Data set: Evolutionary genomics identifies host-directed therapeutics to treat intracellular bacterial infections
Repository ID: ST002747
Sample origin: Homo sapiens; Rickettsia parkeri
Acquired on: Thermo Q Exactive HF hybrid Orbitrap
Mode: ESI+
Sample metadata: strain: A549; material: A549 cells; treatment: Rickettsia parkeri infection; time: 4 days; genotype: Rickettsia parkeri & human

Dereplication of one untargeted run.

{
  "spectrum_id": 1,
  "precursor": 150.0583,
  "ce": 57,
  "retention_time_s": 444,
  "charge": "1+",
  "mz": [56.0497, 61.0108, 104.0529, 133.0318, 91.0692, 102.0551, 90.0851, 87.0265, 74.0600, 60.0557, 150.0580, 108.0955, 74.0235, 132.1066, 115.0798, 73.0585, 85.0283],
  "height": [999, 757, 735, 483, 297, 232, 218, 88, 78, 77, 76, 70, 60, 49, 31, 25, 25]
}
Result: Level 2: Methionine | C5H11NO2S | [M+H]+ | CSCCC(N)C(=O)O.
Fragment ions: 56.0497 = C3H6N+ (loss of C2H6O2S) | 61.0108 = C2H5S+ (loss of C3H7NO2) | 74.0235 = C2H4NO2+ (loss of C3H8S) | 74.0600 = C3H8NO+ (loss of C2H4OS) | 85.0283 = C4H5O2+ (loss of CH7NS) | 87.0265 = C4H7S+ (loss of CH5NO2) | 102.0551 = C4H8NO2+ (loss of CH4S) | 104.0529 = C4H10NS+ (loss of CH2O2) | 133.0318 = C5H9O2S+ (loss of NH3) | 150.0580 = C5H12NO2S+ (precursor)

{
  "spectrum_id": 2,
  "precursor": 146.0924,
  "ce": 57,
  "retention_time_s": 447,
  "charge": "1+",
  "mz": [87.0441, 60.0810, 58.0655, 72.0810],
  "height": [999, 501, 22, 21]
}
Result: The ion is C5H12N3O2+.
Structure candidates for C5H11N3O2 [M+H]+, most likely first: 4-guanidinobutanoic acid, NC(N)=NCCCC(=O)O 0.26 | other 0.74
Fragment ions: 60.0810 = C3H10N+ (loss of C2H2N2O2) | 87.0441 = C4H7O2+ (loss of CH5N3)

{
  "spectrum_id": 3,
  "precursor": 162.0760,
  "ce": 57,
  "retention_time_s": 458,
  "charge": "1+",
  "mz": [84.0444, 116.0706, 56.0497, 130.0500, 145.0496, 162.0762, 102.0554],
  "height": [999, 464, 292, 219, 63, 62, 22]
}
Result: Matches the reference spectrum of Glutamic acid gamma methyl ester. Formula C6H11NO4, ion [M+H]+, structure COC(=O)CCC(N)C(=O)O.
Fragment ions: 56.0497 = C3H6N+ (loss of C3H6O4) | 84.0444 = C4H6NO+ (loss of C2H6O3) | 102.0554 = C4H8NO2+ (piece *CCC(N)C(=O)O) | 116.0706 = C5H10NO2+ (loss of CH2O2) | 130.0500 = C5H8NO3+ (loss of CH4O) | 145.0496 = C6H9O4+ (loss of NH3) | 162.0762 = C6H12NO4+ (precursor)

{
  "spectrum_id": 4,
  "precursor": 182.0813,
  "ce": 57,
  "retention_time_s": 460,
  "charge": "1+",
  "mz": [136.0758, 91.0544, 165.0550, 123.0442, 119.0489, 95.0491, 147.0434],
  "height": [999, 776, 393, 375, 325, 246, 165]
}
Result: Level 2: Tyrosine | C9H11NO3 | [M+H]+ | NC(Cc1ccc(O)cc1)C(=O)O.
Fragment ions: 91.0544 = C7H7+ (loss of C2H5NO3) | 95.0491 = C6H7O+ (loss of C3H5NO2) | 119.0489 = C8H7O+ (loss of CH5NO2) | 123.0442 = C7H7O2+ (loss of C2H5NO) | 136.0758 = C8H10NO+ (loss of CH2O2) | 147.0434 = C9H7O2+ (loss of H2O + NH3) | 165.0550 = C9H9O3+ (loss of NH3)

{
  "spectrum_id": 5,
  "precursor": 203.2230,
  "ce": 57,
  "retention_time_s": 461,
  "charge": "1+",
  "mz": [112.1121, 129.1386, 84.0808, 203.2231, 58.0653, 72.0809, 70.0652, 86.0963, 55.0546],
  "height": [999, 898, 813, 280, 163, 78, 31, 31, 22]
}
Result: [M+H]+ of Spermine (C10H26N4); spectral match. NCCCNCCCCNCCCN.
Fragment ions: 58.0653 = C3H8N+ (loss of C7H19N3) | 70.0652 = C4H8N+ (loss of C6H19N3) | 72.0809 = C4H10N+ (loss of C6H17N3) | 84.0808 = C5H10N+ (loss of C5H17N3) | 129.1386 = C7H17N2+ (piece *CCCCNCCCN) | 203.2231 = C10H27N4+ (precursor)

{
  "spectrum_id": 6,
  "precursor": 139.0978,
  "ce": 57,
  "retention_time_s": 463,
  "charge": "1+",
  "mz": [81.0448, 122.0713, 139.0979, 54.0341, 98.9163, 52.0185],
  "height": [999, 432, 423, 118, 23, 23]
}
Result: The ion is C6H11N4+.
Fragment ions: 54.0341 = C3H4N+ (loss of C3H7N3) | 81.0448 = C4H5N2+ (loss of C2H6N2) | 122.0713 = C6H8N3+ (loss of NH3) | 139.0979 = C6H11N4+ (precursor)

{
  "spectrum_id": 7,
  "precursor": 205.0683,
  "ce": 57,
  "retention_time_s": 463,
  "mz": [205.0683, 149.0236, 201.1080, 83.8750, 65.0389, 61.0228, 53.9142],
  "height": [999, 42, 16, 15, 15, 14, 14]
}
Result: Unknown.

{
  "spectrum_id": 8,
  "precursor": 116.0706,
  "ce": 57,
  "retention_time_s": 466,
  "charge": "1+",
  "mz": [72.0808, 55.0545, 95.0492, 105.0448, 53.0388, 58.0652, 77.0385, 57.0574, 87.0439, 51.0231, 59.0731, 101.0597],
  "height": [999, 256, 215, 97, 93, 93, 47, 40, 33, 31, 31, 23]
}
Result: The ion is C5H10NO2+.
Fragment ions: 53.0388 = C4H5+ (loss of CH5NO2) | 55.0545 = C4H7+ (loss of CH3NO2) | 58.0652 = C3H8N+ (loss of C2H2O2) | 72.0808 = C4H10N+ (loss of CO2)

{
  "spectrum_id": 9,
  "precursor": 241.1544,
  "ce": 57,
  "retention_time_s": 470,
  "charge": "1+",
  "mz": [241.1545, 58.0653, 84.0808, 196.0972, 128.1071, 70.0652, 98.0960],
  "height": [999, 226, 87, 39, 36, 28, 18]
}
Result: The ion is C12H21N2O3+.
Structure candidates, most likely first: N,N-dimethyl-prolyl-proline, C[N+]1(C)CCCC1C(=O)N1CCCC1C(=O)O as [M]+ 0.30 | CN(C)CCC=CC(=O)N1CCCC1C(=O)O as [M+H]+ (in silico) 0.03 | other 0.67
Fragment ions: 58.0653 = C3H8N+ (loss of C9H13NO3) | 70.0652 = C4H8N+ (loss of C8H13NO3) | 84.0808 = C5H10N+ (loss of C7H11NO3) | 98.0960 = C6H12N+ (loss of C6H9NO3) | 128.1071 = C7H14NO+ (loss of C5H7NO2) | 196.0972 = C10H14NO3+ (loss of C2H7N) | 241.1545 = C12H21N2O3+ (precursor)

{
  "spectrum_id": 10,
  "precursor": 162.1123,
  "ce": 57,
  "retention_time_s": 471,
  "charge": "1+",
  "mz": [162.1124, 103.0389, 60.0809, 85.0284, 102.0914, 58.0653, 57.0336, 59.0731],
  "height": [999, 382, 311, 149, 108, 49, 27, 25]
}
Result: The ion is C7H16NO3+.
Fragment ions: 57.0336 = C3H5O+ (loss of C4H11NO2) | 58.0653 = C3H8N+ (loss of C4H8O3) | 60.0809 = C3H10N+ (loss of C4H6O3) | 85.0284 = C4H5O2+ (loss of C3H11NO) | 102.0914 = C5H12NO+ (loss of C2H4O2) | 103.0389 = C4H7O3+ (loss of C3H9N) | 162.1124 = C7H16NO3+ (precursor)

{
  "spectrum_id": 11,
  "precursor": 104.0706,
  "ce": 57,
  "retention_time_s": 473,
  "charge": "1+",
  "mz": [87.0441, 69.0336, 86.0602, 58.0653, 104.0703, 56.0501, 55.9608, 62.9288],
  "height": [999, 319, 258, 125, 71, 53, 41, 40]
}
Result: The ion is C4H10NO2+.
Fragment ions: 56.0501 = C3H6N+ (loss of CH4O2) | 58.0653 = C3H8N+ (loss of CH2O2) | 69.0336 = C4H5O+ (loss of H2O + NH3) | 86.0602 = C4H8NO+ (loss of H2O) | 87.0441 = C4H7O2+ (loss of NH3) | 104.0703 = C4H10NO2+ (precursor)

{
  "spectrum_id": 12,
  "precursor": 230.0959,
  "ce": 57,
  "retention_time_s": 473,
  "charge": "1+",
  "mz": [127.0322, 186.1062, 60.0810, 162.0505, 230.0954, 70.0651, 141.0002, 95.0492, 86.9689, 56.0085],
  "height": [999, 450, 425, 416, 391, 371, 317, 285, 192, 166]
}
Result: The ion is C9H16N3O2S+.
Fragment ions: 60.0810 = C3H10N+ (loss of C6H6N2O2S) | 70.0651 = C4H8N+ (loss of C5H8N2O2S) | 95.0492 = C6H7O+ (loss of C3H9N3OS) | 127.0322 = C5H7N2S+ (loss of C4H9NO2) | 141.0002 = C6H5O2S+ (loss of C3H11N3) | 186.1062 = C8H16N3S+ (loss of CO2) | 230.0954 = C9H16N3O2S+ (precursor)

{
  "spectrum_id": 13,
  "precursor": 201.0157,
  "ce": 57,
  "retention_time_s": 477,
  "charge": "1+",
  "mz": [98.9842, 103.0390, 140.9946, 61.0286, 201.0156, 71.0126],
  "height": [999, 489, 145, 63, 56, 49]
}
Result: Ion C4H10O7P+, likely [M+H]+ of C4H9O7P; structure open.
Structure candidates for C4H9O7P [M+H]+, most likely first: COC(=O)C(O)COP(=O)(O)O (in silico) 0.20 | Erythrose 4-phosphate, O=CC(O)C(O)COP(=O)(O)O 0.08 | other 0.72
Fragment ions: 61.0286 = C2H5O2+ (loss of C2H5O5P) | 71.0126 = C3H3O2+ (loss of CH7O5P) | 98.9842 = H4O4P+ (loss of C4H6O3) | 103.0390 = C4H7O3+ (loss of H3PO4) | 140.9946 = C2H6O5P+ (loss of C2H4O2) | 201.0156 = C4H10O7P+ (precursor)

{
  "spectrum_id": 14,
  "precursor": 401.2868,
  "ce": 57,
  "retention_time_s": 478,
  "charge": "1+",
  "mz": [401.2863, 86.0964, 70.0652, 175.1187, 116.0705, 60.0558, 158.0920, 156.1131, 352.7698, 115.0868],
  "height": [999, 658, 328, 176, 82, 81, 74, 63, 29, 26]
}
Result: [M+H]+ of C18H36N6O4: isoleucylleucylarginine, CCC(C)C(N)C(=O)NC(CC(C)C)C(=O)NC(CCCN=C(N)N)C(=O)O, or an isomer much like it. Class: Polypeptides.
Structure candidates for C18H36N6O4 [M+H]+, most likely first: leucylleucylarginine, CC(C)CC(N)C(=O)NC(CC(C)C)C(=O)NC(CCCN=C(N)N)C(=O)O 0.30 | isoleucylleucylarginine, CCC(C)C(N)C(=O)NC(CC(C)C)C(=O)NC(CCCN=C(N)N)C(=O)O 0.04 | leucylisoleucylarginine, CCC(C)C(NC(=O)C(N)CC(C)C)C(=O)NC(CCCN=C(N)N)C(=O)O 0.03 | other 0.63
Fragment ions: 70.0652 = C4H8N+ | 86.0964 = C5H12N+ | 115.0868 = C5H11N2O+ | 116.0705 = C5H10NO2+ | 156.1131 = C7H14N3O+ | 158.0920 = C6H12N3O2+ | 175.1187 = C6H15N4O2+ | 401.2863 = C18H37N6O4+ (precursor)

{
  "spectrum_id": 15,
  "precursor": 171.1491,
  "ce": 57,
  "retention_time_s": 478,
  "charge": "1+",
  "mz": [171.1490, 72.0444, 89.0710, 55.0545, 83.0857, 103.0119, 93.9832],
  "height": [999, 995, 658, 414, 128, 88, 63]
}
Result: Ion C9H19N2O+, likely [M+H]+ of C9H18N2O; structure open.
Structure candidates for C9H18N2O [M+H]+, most likely first: 3-Cyclohexyl-1,1-dimethylurea, CN(C)C(=O)NC1CCCCC1 0.27 | other 0.73
Fragment ions: 55.0545 = C4H7+ (loss of C5H12N2O) | 72.0444 = C3H6NO+ (loss of C6H13N) | 83.0857 = C6H11+ (loss of C3H8N2O) | 89.0710 = C3H9N2O+ (loss of C6H10) | 171.1490 = C9H19N2O+ (precursor)

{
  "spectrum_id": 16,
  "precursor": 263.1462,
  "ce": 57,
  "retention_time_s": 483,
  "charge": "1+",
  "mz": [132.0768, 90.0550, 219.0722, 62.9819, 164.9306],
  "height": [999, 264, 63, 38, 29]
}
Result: The ion is C8H19N6O4+. Class: Carboxylic acids and derivatives.
Fragment ions: 90.0550 = C3H8NO2+ (loss of C5H11N5O2) | 132.0768 = C4H10N3O2+ (loss of C4H9N3O2)

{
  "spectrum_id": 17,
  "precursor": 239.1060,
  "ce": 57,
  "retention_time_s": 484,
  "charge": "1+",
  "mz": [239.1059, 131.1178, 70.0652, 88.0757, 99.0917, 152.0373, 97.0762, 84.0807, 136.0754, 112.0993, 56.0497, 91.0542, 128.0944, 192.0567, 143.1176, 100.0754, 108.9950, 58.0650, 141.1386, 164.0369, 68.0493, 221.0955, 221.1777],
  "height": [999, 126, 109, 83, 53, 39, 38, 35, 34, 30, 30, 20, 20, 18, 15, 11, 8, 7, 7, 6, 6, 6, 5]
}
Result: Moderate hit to 4-(2-Hydroxyethyl)-1-piperazineethanesulfonic acid, O=S(=O)([O-])CCN1CC[NH+](CCO)CC1; C8H18N2O4S as [M+H]+. The formula is firmer than the structure.
Fragment ions: 58.0650 = C3H8N+ (loss of C5H11NO4S) | 70.0652 = C4H8N+ (loss of C4H11NO4S) | 84.0807 = C5H10N+ (loss of C3H9NO4S) | 88.0757 = C4H10NO+ (loss of C4H9NO3S) | 97.0762 = C5H9N2+ (loss of C3H10O4S) | 99.0917 = C5H11N2+ (loss of C3H8O4S) | 100.0754 = C5H10NO+ (loss of C3H9NO3S) | 131.1178 = C6H15N2O+ (loss of C2H4O3S) | 143.1176 = C7H15N2O+ (loss of CH4O3S) | 152.0373 = C4H10NO3S+ (loss of C4H9NO) | 164.0369 = C5H10NO3S+ (loss of C3H9NO) | 221.0955 = C8H17N2O3S+ (loss of H2O) | 239.1059 = C8H19N2O4S+ (precursor)

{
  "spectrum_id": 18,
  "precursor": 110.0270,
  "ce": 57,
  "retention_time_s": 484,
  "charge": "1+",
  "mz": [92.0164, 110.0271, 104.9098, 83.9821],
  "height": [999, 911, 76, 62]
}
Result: Ion C2H8NO2S+, likely [M+H]+ of C2H7NO2S; structure open.
Structure candidates for C2H7NO2S [M+H]+, most likely first: Hypotaurine, NCCS(=O)O 0.44 | C=S(=O)(O)NC 0.06 | 2-amino-1-sulfanylethane-1,1-diol, NCC(O)(O)S 0.03 | other 0.47
Fragment ions: 92.0164 = C2H6NOS+ (loss of H2O) | 110.0271 = C2H8NO2S+ (precursor)

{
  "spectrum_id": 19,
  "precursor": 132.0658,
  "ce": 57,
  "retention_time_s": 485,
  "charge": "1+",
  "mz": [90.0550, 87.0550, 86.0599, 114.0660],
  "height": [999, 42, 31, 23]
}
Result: Ion C5H10NO3+, likely [M+H]+ of C5H9NO3; structure open.
Structure candidates for C5H9NO3 [M+H]+, most likely first: N-acetylalanine, CC(=O)NC(C)C(=O)O 0.28 | other 0.72
Fragment ions: 90.0550 = C3H8NO2+ (loss of C2H2O)

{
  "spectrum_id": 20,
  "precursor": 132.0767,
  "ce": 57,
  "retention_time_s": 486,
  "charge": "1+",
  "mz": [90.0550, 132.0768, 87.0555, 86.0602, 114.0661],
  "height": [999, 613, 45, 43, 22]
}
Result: The ion is C4H10N3O2+.
Fragment ions: 87.0555 = C3H7N2O+ (loss of CH3NO) | 90.0550 = C3H8NO2+ (loss of CH2N2) | 132.0768 = C4H10N3O2+ (precursor)
